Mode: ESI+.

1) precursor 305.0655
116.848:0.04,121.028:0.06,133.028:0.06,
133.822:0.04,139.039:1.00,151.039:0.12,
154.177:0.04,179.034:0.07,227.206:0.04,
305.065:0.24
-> Likely formula C15H12O7 ([M+H]+, ion C15H13O7+). Confidence 0.95. Elutes at 6.0 min.
Peak assignments: 121.028 C7H5O2+; 133.028 C8H5O2+; 139.039 C7H7O3+; 151.039 C8H7O3+; 179.034 C9H7O4+; 305.065 C15H13O7+ (precursor)
Candidates for C15H12O7 [M+H]+, with the chance of each: 5,7-dihydroxy-2-(3,4,5-trihydroxyphenyl)-4H-chromen-3-one, O=C1Cc2c(O)cc(O)cc2OC1c1cc(O)c(O)c(O)c1 (in silico) 17%; O=C(O)C=CC1=CC(=O)OC2Cc3c(O)cc(O)cc3OC12 8%; 2-(3,4,5-trihydroxyphenyl)-2H-chromene-3,6,8-triol, OC1=Cc2cc(O)cc(O)c2OC1c1cc(O)c(O)c(O)c1 3%; something else 72%

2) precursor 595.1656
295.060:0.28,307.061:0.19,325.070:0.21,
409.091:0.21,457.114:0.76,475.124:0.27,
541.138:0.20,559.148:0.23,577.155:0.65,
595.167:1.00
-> [M+H]+ of C27H30O15. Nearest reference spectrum Vicenin 2, O=c1cc(-c2ccc(O)cc2)oc2c(C3OC(CO)C(O)C(O)C3O)c(O)c(C3OC(CO)C(O)C(O)C3O)c(O)c12; the fit is partial, so an isomer is as likely. The spectrum does not separate it from 5,7-dihydroxy-3-(4-hydroxyphenyl)-6,8-bis[3,4,5-trihydroxy-6-(hydroxymethyl)oxan-2-yl]chromen-4-one (O=c1c(-c2ccc(O)cc2)coc2c(C3OC(CO)C(O)C(O)C3O)c(O)c(C3OC(CO)C(O)C(O)C3O)c(O)c12). Elutes at 7.6 min.
Peak assignments: 295.060 C17H11O5+; 307.061 C18H11O5+; 457.114 C23H21O10+; 475.124 C23H23O11+; 577.155 C27H29O14+ (loss of H2O); 595.167 C27H31O15+ (precursor)

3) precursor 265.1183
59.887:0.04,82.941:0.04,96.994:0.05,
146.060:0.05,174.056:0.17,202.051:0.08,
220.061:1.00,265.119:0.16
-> Likely formula C13H16N2O4 ([M+H]+, ion C13H17N2O4+). Class: Benzene and substituted derivatives. Confidence 0.95. Elutes at 5.8 min.
Peak assignments: 146.060 C9H8NO+; 174.056 C10H8NO2+ (loss of C3H9NO2); 202.051 C11H8NO3+ (loss of C2H9NO); 220.061 C11H10NO4+ (loss of C2H7N); 265.119 C13H17N2O4+ (precursor)

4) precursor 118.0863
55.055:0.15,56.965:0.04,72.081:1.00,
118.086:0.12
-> The ion is C5H12NO2+. Class: Carboxylic acids and derivatives. Confidence 1.00. Elutes at 1.6 min.
Peak assignments: 55.055 C4H7+ (loss of CH5NO2); 72.081 C4H10N+ (loss of CH2O2); 118.086 C5H12NO2+ (precursor)

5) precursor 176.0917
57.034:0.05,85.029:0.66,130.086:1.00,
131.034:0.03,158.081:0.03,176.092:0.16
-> Likely formula C7H13NO4 ([M+H]+, ion C7H14NO4+). Confidence 0.98. Elutes at 4.1 min.
Peak assignments: 57.034 C3H5O+; 85.029 C4H5O2+ (loss of C3H9NO2); 130.086 C6H12NO2+ (loss of CH2O2); 176.092 C7H14NO4+ (precursor)
Candidates for C7H13NO4 [M+H]+, with the chance of each: 2-(dimethylamino)pentanedioic acid, CN(C)C(CCC(=O)O)C(=O)O 18%; 2-(ethylamino)pentanedioic acid, CCNC(CCC(=O)O)C(=O)O 4%; something else 78%

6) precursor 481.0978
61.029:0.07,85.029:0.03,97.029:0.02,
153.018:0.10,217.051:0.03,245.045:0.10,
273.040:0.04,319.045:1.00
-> Level 2: Myricetin-3-O-galactoside | C21H20O13 | [M+H]+ | O=c1c(OC2OC(CO)C(O)C(O)C2O)c(-c2cc(O)c(O)c(O)c2)oc2cc(O)cc(O)c12 Isomers are not excluded. Elutes at 9.8 min.
Peak assignments: 85.029 C4H5O2+; 97.029 C5H5O2+; 153.018 C7H5O4+; 217.051 C12H9O4+; 245.045 C13H9O5+; 273.040 C14H9O6+; 319.045 C15H11O8+

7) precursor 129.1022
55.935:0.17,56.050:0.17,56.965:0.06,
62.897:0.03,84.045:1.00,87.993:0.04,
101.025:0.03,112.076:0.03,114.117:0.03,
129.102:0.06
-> The ion is C6H13N2O+. May be an in-source fragment. Confidence 1.00. Elutes at 2.2 min.
Peak assignments: 56.050 C3H6N+ (loss of C3H7NO); 84.045 C4H6NO+ (loss of C2H7N); 129.102 C6H13N2O+ (precursor)

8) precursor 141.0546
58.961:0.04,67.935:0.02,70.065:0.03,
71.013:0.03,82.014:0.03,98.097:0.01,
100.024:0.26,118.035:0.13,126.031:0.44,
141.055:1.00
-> The ion is C7H9O3+. Confidence 1.00. Elutes at 6.4 min.
Peak assignments: 71.013 C3H3O2+ (loss of C4H6O); 126.031 C6H6O3+•; 141.055 C7H9O3+ (precursor)

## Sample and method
Species: Camellia sinensis
Acquired on: Thermo Q-Exactive Focus
Factory: Hunan Baishaxi Tea Factory Co. Ltd
Treatment: Huazhuan brick tea
Material: dark tea leaves
Time: 1 years storage
Dataset: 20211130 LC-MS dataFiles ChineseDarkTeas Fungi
